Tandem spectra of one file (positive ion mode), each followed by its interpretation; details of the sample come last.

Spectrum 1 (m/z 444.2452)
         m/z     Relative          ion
    173.1298           10 C8H17N2O2+
    197.1272            5 C10H17N2O2+
    230.1117           28 C9H16N3O4+
    231.1163            7
    234.1291            4   C17H16N+
    244.0835            5
    244.1308          100
    263.1086            6  C11H19O7+
    315.0365            5
    341.2348            7
    429.1771            5
    442.2641            7
    444.2434           44 C19H34N5O7+ precursor
Identity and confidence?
C19H34N5O7+; most likely C19H33N5O7 as [M+H]+. No structure assigned. Retention 107 s.
Possible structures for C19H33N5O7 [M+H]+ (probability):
  CCC(C)C(NC(=O)C(N)CO)C(=O)N1CCCC1C(=O)NC(CCC(N)=O)C(=O)O (in silico): 9%
  CC(C)CC(NC(=O)C(N)CO)C(=O)N1CCCC1C(=O)NC(CCC(N)=O)C(=O)O (in silico): 6%
  something else: 85%

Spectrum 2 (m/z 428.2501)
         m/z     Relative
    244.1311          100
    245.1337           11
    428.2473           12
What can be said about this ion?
C19H34N5O6+; most likely C19H33N5O6 as [M+H]+. No structure assigned. Likely class: Polypeptides. Retention 109 s.
Possible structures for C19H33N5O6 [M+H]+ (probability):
  CCC(C)C(NC(=O)C(C)N)C(=O)N1CCCC1C(=O)NC(CCC(N)=O)C(=O)O (in silico): 14%
  CC(C)CC(NC(=O)C(C)N)C(=O)N1CCCC1C(=O)NC(CCC(N)=O)C(=O)O (in silico): 9%
  something else: 77%

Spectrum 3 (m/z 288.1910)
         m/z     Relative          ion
     86.0956           51    C5H12N+
    116.0671            3
    118.0845            9  C5H12NO2+
    171.1104           55 C8H15N2O2+
    172.1180            6
    175.1064           32 C7H15N2O3+
    225.1566            3 C12H21N2O2+ loss of CH5NO2
    229.1580            2
    243.1728            5
    260.1918            5
    288.1903          100 C13H26N3O4+ precursor
What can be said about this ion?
C13H26N3O4+; most likely C13H25N3O4 as [M+H]+. No structure assigned. Likely class: Polypeptides. Retention 133 s.
Possible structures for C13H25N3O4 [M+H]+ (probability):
  Leu-Gly-Val, CC(C)CC(N)C(=O)NCC(=O)NC(C(=O)O)C(C)C: 27%
  Ile-Gly-Val, CCC(C)C(N)C(=O)NCC(=O)NC(C(=O)O)C(C)C: 17%
  something else: 56%

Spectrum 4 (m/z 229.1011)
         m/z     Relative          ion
    181.0423           11 C8H9N2OS+ loss of C2H8O
    181.0951          100 C9H13N2O2+ loss of CH4S
    181.9501            4
    182.0972           10
    183.1040            7
Identity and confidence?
C10H17N2O2S+; most likely C10H16N2O2S as [M+H]+. No structure assigned. Retention 136 s.
Possible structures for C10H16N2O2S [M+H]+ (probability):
  cyclo(methionylpropyl), CSCCC1NC(=O)C2CCCN2C1=O: 29%
  something else: 71%

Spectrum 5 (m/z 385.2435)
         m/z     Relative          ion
    215.1376          100 C10H19N2O3+
    216.1349            5
    268.1638            8 C13H22N3O3+
    272.1578           22 C12H22N3O4+
    385.2437           71 C18H33N4O5+ precursor
Annotation?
C18H33N4O5+; most likely C18H32N4O5 as [M+H]+. No structure assigned. Likely class: Polypeptides. Retention 137 s.
Possible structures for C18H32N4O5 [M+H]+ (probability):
  CCC(C)C(N)C(=O)NCC(=O)N1CCCC1C(=O)NC(C(=O)O)C(C)C (in silico): 7%
  CC(C)CC(N)C(=O)NCC(=O)N1CCCC1C(=O)NC(C(=O)O)C(C)C (in silico): 6%
  something else: 87%

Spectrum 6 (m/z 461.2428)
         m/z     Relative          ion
    205.0989           12
    211.1281            6 C7H19N2O5+
    226.1465            4
    229.1536          100 C11H21N2O3+
    230.1608           12
    316.1905            5
Identity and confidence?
C20H37N4O6S+; most likely C20H36N4O6S as [M+H]+. No structure assigned. Likely class: Carboxylic acids and derivatives. Retention 156 s.
Possible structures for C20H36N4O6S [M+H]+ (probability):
  CCC(C)C(NC(=O)C1CCCN1C(=O)C(CCSC)NC(=O)C(N)C(C)O)C(=O)O (in silico): 13%
  CSCCC(NC(=O)C(N)C(C)O)C(=O)N1CCCC1C(=O)NC(CC(C)C)C(=O)O (in silico): 6%
  something else: 81%

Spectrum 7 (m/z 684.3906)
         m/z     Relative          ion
    213.0832            7 C4H13N4O6+
    215.1393           14 C10H19N2O3+
    230.1137          100
    231.1159           12
    243.1325           74
    244.1344            7
    329.1779            7
    356.2166           35
    357.2198            6
    455.2884           25
    681.3177            9
    682.3143            5
    684.3879           87 C31H54N7O10+ precursor
What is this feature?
C31H54N7O10+; most likely C31H53N7O10 as [M+H]+. No structure assigned. Likely class: Carboxylic acids and derivatives. Retention 166 s.

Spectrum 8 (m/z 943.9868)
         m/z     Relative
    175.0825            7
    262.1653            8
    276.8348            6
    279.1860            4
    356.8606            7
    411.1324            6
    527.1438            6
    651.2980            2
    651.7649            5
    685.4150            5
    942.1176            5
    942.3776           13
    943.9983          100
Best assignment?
Unassigned. Retention 289 s.

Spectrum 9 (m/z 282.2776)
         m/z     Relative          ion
     80.9486            4
     95.0832            3
    108.0866            7
    121.1009            5     C9H13+
    125.1283            3
    149.1332            4    C11H17+
    163.1432            3
    170.1471            3
    174.0807            2
    198.1862            2 C12H24NO+ loss of C6H12
    212.1956            4
    240.2708            3
    244.0880            2
    247.2437           17 C18H31+ loss of H2O + NH3
    248.2443            2
    249.2590            2
    250.1692            3
    265.2191            4
    265.2519           31 C18H33O+ loss of NH3
    282.2799          100 C18H36NO+ precursor
Identity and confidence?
Ion formula C18H36NO+; adduct and structure open. Retention 435 s.

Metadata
Sample origin: Staphylococcus aureus
Instrument: maXis
Run details: extract: ethyl acetate/methanol 50/50, SPE Oasis HLB; clinical group: atopic dermatitis; material: bacterial isolate extract
Project: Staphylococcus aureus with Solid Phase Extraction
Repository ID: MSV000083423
